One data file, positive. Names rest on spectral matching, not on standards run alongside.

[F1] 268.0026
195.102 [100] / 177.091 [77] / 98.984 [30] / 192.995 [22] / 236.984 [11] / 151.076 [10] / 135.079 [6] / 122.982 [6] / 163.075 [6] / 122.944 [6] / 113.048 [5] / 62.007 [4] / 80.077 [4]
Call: Unknown. tR 5.7 min.

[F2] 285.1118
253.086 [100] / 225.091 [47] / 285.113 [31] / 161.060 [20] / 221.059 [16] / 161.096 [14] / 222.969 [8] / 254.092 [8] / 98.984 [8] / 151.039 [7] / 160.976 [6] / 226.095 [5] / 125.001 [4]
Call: Ion formula C17H17O4+; adduct and structure open. tR 5.9 min.
Peak assignments: 151.039 C8H7O3+; 161.060 C10H9O2+; 161.096 C11H13O+; 221.059 C15H9O2+; 225.091 C15H13O2+; 253.086 C16H13O3+; 285.113 C17H17O4+ precursor

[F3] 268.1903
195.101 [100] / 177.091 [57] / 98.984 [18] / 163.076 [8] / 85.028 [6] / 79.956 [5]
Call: Ion formula C15H26NO3+; adduct and structure open. tR 5.9 min.
Peak assignments: 85.028 C4H5O2+; 195.101 C11H15O3+

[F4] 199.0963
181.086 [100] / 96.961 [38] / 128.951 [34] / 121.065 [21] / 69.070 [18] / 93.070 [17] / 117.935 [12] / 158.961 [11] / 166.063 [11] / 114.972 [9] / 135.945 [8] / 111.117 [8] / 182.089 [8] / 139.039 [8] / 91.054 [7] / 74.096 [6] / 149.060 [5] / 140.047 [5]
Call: C10H15O4+; most likely C10H14O4 as [M+H]+. No structure assigned. tR 6.1 min.
Peak assignments: 69.070 C5H9+; 91.054 C7H7+; 93.070 C7H9+; 111.117 C8H15+; 121.065 C8H9O+; 139.039 C7H7O3+; 149.060 C9H9O2+; 166.063 C9H10O3+•; 181.086 C10H13O3+

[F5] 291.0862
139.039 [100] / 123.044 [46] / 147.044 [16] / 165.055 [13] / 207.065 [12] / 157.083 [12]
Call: Putatively epicatechin (C15H14O6, [M+H]+): c1(O)cc(O)c2c(c1)OC(c1ccc(O)c(O)c1)C(O)C2 The isomer 3`,4,4`,5,7-Pentahydroxyflavan (Oc1cc(O)c2c(c1)OC(c1ccc(O)c(O)c1)CC2O) fits about as well. tR 6.3 min.
Peak assignments: 123.044 C7H7O2+; 139.039 C7H7O3+; 147.044 C9H7O2+; 165.055 C9H9O3+; 207.065 C11H11O4+

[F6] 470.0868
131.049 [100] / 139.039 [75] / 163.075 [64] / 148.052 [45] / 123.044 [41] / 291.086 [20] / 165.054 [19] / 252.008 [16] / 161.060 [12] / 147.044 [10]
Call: No annotation. tR 6.5 min.

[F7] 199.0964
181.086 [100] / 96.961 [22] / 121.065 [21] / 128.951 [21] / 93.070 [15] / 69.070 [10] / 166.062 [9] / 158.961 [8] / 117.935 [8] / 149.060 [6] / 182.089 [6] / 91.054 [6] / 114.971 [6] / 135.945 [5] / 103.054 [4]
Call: C10H15O4+; most likely C10H14O4 as [M+H]+. No structure assigned. tR 6.5 min.
Peak assignments: 69.070 C5H9+; 91.054 C7H7+; 93.070 C7H9+; 103.054 C8H7+; 121.065 C8H9O+; 149.060 C9H9O2+; 181.086 C10H13O3+

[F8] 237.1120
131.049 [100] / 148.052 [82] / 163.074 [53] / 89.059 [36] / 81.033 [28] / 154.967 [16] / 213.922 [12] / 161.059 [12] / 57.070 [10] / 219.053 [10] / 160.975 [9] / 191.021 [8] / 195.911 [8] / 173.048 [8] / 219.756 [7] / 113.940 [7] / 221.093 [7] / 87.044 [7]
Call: Ion formula C13H17O4+; adduct and structure open. tR 6.6 min.
Peak assignments: 57.070 C4H9+; 81.033 C5H5O+; 87.044 C4H7O2+; 89.059 C4H9O2+; 131.049 C9H7O+; 148.052 C9H8O2+•; 161.059 C10H9O2+; 163.074 C10H11O2+

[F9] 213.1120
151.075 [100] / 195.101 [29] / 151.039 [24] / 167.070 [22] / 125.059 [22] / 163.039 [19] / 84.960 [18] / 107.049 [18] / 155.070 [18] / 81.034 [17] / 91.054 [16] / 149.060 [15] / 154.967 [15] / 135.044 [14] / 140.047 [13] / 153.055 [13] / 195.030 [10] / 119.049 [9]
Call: Ion formula C11H17O4+; adduct and structure open. tR 7.2 min.
Peak assignments: 81.034 C5H5O+; 91.054 C7H7+; 107.049 C7H7O+; 119.049 C8H7O+; 125.059 C7H9O2+; 135.044 C8H7O2+; 140.047 C7H8O3+•; 149.060 C9H9O2+; 151.039 C8H7O3+; 151.075 C9H11O2+; 153.055 C8H9O3+; 155.070 C8H11O3+; 167.070 C9H11O3+; 195.101 C11H15O3+

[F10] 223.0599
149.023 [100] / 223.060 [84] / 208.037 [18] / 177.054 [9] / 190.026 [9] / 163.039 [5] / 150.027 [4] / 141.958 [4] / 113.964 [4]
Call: Ion formula C11H11O5+; adduct and structure open. tR 7.3 min.
Peak assignments: 149.023 C8H5O3+; 163.039 C9H7O3+; 177.054 C10H9O3+; 208.037 C10H8O5+•; 223.060 C11H11O5+ precursor

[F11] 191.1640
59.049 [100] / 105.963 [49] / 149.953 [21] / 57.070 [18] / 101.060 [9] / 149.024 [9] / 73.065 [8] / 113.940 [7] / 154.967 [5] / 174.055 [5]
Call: C10H23O3+; most likely C10H22O3 as [M+H]+. No structure assigned. tR 7.4 min.
Peak assignments: 57.070 C4H9+; 59.049 C3H7O+; 73.065 C4H9O+; 101.060 C5H9O2+
Candidates for C10H22O3 [M+H]+, with the chance of each: 1-(1-butoxypropan-2-yloxy)propan-2-ol, CCCCOCC(C)OCC(C)O (0.20); 2-(2-butoxypropoxy)propan-1-ol, CCCCOC(C)COC(C)CO (0.04); none of these (0.76)

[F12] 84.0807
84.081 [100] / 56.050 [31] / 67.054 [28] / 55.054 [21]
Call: Ion formula C5H10N+; adduct and structure open. tR 7.5 min.
Peak assignments: 55.054 C4H7+; 56.050 C3H6N+; 67.054 C5H7+; 84.081 C5H10N+ precursor
Candidates, with the chance of each: Prolinol, OCC1CCCN1 as [M+H-H2O]+ (0.13); piperidin-3-ol, OC1CCCNC1 as [M+H-H2O]+ (0.10); Tetrahydropyridine, C1=CNCCC1 as [M+H]+ (0.05); none of these (0.72)

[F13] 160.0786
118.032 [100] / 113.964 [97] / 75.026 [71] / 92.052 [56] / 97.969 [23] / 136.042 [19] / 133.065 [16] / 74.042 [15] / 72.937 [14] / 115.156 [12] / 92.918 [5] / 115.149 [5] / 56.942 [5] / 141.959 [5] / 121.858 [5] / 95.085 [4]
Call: Unassigned. tR 7.6 min.

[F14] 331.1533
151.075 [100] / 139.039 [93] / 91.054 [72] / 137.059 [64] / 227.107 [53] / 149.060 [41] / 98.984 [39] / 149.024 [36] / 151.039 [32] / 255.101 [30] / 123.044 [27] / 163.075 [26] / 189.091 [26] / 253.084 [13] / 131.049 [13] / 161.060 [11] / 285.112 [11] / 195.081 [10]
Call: C19H23O5+; most likely C19H22O5 as [M+H]+. No structure assigned. tR 7.7 min.
Peak assignments: 91.054 C7H7+; 123.044 C7H7O2+; 131.049 C9H7O+; 137.059 C8H9O2+; 139.039 C7H7O3+; 149.024 C8H5O3+; 149.060 C9H9O2+; 151.039 C8H7O3+; 151.075 C9H11O2+; 161.060 C10H9O2+; 163.075 C10H11O2+; 189.091 C12H13O2+; 195.081 C14H11O+; 227.107 C15H15O2+; 253.084 C16H13O3+; 255.101 C16H15O3+; 285.112 C17H17O4+

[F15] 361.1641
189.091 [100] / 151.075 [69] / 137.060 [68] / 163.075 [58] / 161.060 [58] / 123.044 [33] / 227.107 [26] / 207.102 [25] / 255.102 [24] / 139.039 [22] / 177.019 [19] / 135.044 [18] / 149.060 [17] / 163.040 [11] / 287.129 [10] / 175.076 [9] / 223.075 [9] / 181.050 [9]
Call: Ion formula C20H25O6+; adduct and structure open. tR 7.7 min.
Peak assignments: 123.044 C7H7O2+; 135.044 C8H7O2+; 137.060 C8H9O2+; 139.039 C7H7O3+; 149.060 C9H9O2+; 151.075 C9H11O2+; 161.060 C10H9O2+; 163.040 C9H7O3+; 163.075 C10H11O2+; 175.076 C11H11O2+; 177.019 C9H5O4+; 181.050 C9H9O4+; 189.091 C12H13O2+; 207.102 C12H15O3+; 227.107 C15H15O2+; 255.102 C16H15O3+; 287.129 C17H19O4+

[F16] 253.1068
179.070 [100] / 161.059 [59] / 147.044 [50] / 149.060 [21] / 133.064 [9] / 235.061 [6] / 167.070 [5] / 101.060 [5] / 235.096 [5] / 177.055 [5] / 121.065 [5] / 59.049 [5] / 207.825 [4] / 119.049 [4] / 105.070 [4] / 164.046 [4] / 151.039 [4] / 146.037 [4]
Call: Ion formula C13H17O5+; adduct and structure open. tR 7.7 min.
Peak assignments: 59.049 C3H7O+; 101.060 C5H9O2+; 105.070 C8H9+; 119.049 C8H7O+; 121.065 C8H9O+; 133.064 C9H9O+; 147.044 C9H7O2+; 149.060 C9H9O2+; 151.039 C8H7O3+; 161.059 C10H9O2+; 167.070 C9H11O3+; 177.055 C10H9O3+; 179.070 C10H11O3+; 235.096 C13H15O4+

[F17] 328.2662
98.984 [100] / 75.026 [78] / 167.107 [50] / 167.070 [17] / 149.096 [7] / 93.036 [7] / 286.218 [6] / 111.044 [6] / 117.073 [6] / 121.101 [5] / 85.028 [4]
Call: Unassigned. tR 7.8 min.

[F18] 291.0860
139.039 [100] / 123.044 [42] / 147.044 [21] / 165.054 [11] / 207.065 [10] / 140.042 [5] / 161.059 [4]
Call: C15H14O6, seen as [M+H]+. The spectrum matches epicatechin, c1cc(O)c(O)cc1C1Oc2cc(O)cc(O)c2CC1O (MSI level 2). The isomer 3`,4,4`,5,7-Pentahydroxyflavan (Oc1cc(O)c2c(c1)OC(c1ccc(O)c(O)c1)CC2O) fits about as well. tR 7.8 min.
Peak assignments: 123.044 C7H7O2+; 139.039 C7H7O3+; 147.044 C9H7O2+; 161.059 C10H9O2+; 165.054 C9H9O3+; 207.065 C11H11O4+

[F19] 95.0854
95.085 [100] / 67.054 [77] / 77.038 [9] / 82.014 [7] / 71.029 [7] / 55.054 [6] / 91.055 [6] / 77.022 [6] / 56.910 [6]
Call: Ion formula C7H11+; adduct and structure open. tR 7.9 min.
Peak assignments: 55.054 C4H7+; 67.054 C5H7+; 95.085 C7H11+ precursor

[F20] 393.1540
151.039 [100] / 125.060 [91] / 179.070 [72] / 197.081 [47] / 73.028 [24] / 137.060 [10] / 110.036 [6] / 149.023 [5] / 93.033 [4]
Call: Ion formula C20H25O8+; adduct and structure open. tR 7.9 min.
Peak assignments: 73.028 C3H5O2+; 93.033 C6H5O+; 125.060 C7H9O2+; 137.060 C8H9O2+; 149.023 C8H5O3+; 151.039 C8H7O3+; 179.070 C10H11O3+; 197.081 C10H13O4+

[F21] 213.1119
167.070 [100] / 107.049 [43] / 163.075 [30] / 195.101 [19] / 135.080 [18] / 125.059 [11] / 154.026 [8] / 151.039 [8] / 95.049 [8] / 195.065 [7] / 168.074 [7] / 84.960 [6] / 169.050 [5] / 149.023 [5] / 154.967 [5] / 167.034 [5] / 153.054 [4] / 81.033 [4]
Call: Ion formula C11H17O4+; adduct and structure open. tR 8.0 min.
Peak assignments: 81.033 C5H5O+; 95.049 C6H7O+; 107.049 C7H7O+; 125.059 C7H9O2+; 135.080 C9H11O+; 151.039 C8H7O3+; 153.054 C8H9O3+; 163.075 C10H11O2+; 167.070 C9H11O3+; 169.050 C8H9O4+; 195.101 C11H15O3+

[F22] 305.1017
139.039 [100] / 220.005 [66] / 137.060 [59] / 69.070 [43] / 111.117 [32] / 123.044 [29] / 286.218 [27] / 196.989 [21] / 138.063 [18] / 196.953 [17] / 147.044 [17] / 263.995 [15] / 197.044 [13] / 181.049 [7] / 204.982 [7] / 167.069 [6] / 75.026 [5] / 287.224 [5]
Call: C16H17O6+; most likely C16H16O6 as [M+H]+. No structure assigned. Likely class: Flavonoids. tR 8.0 min.
Peak assignments: 69.070 C5H9+; 123.044 C7H7O2+; 137.060 C8H9O2+; 139.039 C7H7O3+; 147.044 C9H7O2+; 181.049 C9H9O4+; 197.044 C9H9O5+
Candidates for C16H16O6 [M+H]+, with the chance of each: Symplocosidin, COc1cc(C2Oc3cc(O)cc(O)c3CC2O)ccc1O (0.11); 4'-O-Methylcatechin, COc1ccc(C2Oc3cc(O)cc(O)c3CC2O)cc1O (0.11); none of these (0.78)

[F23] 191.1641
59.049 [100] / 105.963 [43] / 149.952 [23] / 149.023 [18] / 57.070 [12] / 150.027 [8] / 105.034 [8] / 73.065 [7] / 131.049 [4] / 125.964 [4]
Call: C10H23O3+; most likely C10H22O3 as [M+H]+. No structure assigned. Likely class: Organooxygen compounds. tR 8.0 min.
Peak assignments: 57.070 C4H9+; 59.049 C3H7O+; 73.065 C4H9O+
Candidates for C10H22O3 [M+H]+, with the chance of each: 1-(1-butoxypropan-2-yloxy)propan-2-ol, CCCCOCC(C)OCC(C)O (0.20); 2-(2-butoxypropoxy)propan-1-ol, CCCCOC(C)COC(C)CO (0.04); none of these (0.76)

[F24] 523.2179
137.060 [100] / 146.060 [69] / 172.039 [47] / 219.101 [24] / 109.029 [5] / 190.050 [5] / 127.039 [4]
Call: Unassigned. tR 8.0 min.

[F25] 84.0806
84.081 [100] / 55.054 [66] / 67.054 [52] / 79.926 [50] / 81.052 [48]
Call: Ion formula C5H10N+; adduct and structure open. tR 8.1 min.
Peak assignments: 55.054 C4H7+; 67.054 C5H7+; 84.081 C5H10N+ precursor

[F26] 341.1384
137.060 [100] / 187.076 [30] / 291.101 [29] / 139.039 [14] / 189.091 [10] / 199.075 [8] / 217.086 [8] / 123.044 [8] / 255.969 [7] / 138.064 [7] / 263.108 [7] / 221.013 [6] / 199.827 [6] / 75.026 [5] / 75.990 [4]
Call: Ion formula C20H21O5+; adduct and structure open. tR 8.2 min.
Peak assignments: 123.044 C7H7O2+; 137.060 C8H9O2+; 139.039 C7H7O3+; 187.076 C12H11O2+; 189.091 C12H13O2+; 199.075 C13H11O2+; 217.086 C13H13O3+; 263.108 C18H15O2+; 291.101 C19H15O3+

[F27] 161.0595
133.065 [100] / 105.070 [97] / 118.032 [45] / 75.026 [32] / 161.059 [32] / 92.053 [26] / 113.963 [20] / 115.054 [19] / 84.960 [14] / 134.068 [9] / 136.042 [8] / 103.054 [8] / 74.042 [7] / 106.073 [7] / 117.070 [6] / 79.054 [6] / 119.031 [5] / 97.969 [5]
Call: Ion formula C10H9O2+; adduct and structure open. tR 8.3 min.
Peak assignments: 79.054 C6H7+; 103.054 C8H7+; 105.070 C8H9+; 115.054 C9H7+; 117.070 C9H9+; 133.065 C9H9O+; 161.059 C10H9O2+ precursor

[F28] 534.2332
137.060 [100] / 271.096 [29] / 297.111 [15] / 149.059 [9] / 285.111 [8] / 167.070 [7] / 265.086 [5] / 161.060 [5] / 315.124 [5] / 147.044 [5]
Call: C27H36NO10+; most likely C27H32O10 as [M+NH4]+. No structure assigned. tR 8.3 min.
Peak assignments: 137.060 C8H9O2+; 147.044 C9H7O2+; 149.059 C9H9O2+; 161.060 C10H9O2+; 167.070 C9H11O3+; 265.086 C17H13O3+; 271.096 C16H15O4+; 285.111 C17H17O4+; 297.111 C18H17O4+; 315.124 C18H19O5+
Candidates for C27H32O10 [M+NH4]+, with the chance of each: COc1cc(C(O)C(CO)Oc2ccc(C(O)C(CO)c3ccc(O)c(OC)c3)cc2OC)ccc1O (0.44); COc1cc(C(O)C(CO)Oc2ccc(C(O)C(CO)Oc3ccccc3OC)cc2OC)ccc1O (0.06); none of these (0.50)

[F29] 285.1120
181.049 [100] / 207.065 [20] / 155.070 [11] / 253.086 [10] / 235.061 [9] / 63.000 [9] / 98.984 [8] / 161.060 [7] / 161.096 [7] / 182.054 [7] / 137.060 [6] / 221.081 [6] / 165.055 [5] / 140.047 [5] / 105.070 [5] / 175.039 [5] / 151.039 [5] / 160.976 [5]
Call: C17H17O4+; most likely C17H16O4 as [M+H]+. No structure assigned. tR 8.3 min.
Peak assignments: 105.070 C8H9+; 137.060 C8H9O2+; 151.039 C8H7O3+; 155.070 C8H11O3+; 161.060 C10H9O2+; 161.096 C11H13O+; 165.055 C9H9O3+; 175.039 C10H7O3+; 181.049 C9H9O4+; 207.065 C11H11O4+; 221.081 C12H13O4+; 253.086 C16H13O3+
Candidates for C17H16O4 [M+H]+, with the chance of each: Alpinetin Methyl Ether, COc1cc(OC)c2c(c1)OC(c1ccccc1)CC2=O (0.09); Flavokawain b, COc1cc(O)c(C(=O)C=Cc2ccccc2)c(OC)c1 (0.05); none of these (0.86)

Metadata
Organisms in the study include: Bacteria, Fungi
Acquired on: Q Exactive Plus
Sample: material: wood shavings extract; method: reverse phase LC-MS/MS, Q Exactive Plus; extract: 50% methanol soak
Dataset: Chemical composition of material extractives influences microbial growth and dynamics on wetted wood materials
